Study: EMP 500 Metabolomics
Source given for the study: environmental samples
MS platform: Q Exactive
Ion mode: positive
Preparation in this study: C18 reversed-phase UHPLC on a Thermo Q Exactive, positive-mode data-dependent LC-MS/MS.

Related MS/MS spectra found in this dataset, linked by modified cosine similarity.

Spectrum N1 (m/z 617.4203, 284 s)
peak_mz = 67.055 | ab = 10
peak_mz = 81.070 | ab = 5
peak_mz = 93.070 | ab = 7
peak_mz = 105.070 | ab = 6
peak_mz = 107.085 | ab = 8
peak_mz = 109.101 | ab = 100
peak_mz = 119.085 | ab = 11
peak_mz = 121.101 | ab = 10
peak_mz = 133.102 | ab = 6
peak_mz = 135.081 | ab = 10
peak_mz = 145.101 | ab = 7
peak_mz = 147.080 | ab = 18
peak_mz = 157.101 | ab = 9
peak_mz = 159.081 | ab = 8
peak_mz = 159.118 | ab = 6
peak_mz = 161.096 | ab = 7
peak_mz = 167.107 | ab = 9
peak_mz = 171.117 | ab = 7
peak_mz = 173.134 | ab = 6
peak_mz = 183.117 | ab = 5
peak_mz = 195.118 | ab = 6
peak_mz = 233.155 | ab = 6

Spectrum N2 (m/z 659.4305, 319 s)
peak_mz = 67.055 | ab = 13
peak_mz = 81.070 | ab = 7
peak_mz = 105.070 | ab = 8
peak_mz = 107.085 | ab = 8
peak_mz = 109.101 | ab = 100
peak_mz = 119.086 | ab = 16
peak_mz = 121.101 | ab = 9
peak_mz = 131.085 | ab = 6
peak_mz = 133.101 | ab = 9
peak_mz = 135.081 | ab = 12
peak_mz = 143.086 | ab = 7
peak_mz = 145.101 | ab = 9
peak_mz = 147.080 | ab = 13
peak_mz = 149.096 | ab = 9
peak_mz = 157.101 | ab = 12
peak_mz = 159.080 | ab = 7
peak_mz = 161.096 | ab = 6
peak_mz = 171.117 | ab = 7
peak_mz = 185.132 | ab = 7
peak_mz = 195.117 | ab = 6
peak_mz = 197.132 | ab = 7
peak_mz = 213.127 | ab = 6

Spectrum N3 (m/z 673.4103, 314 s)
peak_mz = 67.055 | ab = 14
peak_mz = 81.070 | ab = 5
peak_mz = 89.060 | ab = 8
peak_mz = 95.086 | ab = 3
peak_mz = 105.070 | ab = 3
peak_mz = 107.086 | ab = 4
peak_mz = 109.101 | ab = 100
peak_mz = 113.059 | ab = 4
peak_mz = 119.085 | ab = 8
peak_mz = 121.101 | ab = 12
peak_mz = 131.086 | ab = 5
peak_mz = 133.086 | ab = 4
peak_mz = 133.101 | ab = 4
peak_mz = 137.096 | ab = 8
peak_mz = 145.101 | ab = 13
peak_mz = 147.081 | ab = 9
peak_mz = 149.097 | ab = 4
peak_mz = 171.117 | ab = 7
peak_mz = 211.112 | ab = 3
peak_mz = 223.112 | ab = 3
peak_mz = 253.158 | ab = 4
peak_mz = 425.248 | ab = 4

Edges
N2 = N1 +C2H2O (42.010)
N3 = N2 +O -H2 (13.980)

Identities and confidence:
N2: Neutral formula C42H58O6 ([M+H]+); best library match Fucoxanthin, SMILES OC1CC(C)(C)C2(CC(=O)C(C)=CC=CC(C)=CC=CC=C(C)C=CC=C(C)C=C=C3C(C)(C)CC(OC(C)=O)CC3(C)O)OC2(C)C1.
N1: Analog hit: Fucoxanthin | CC(=O)OC1CC(C)(C)C(=C=CC(C)=CC=CC(C)=CC=CC=C(C)C=CC=C(C)C(=O)CC23OC2(C)CC(O)CC3(C)C)C(C)(O)C1 | [M+H]+ | delta -42.0106 | -C2H2O. Ion C40H57O5+, neutral C40H56O5. Probably an acetyl group removed; the site is not known. The formula is firmer than the structure.
N3: Likely formula C42H56O7 ([M+H]+, ion C42H57O7+).
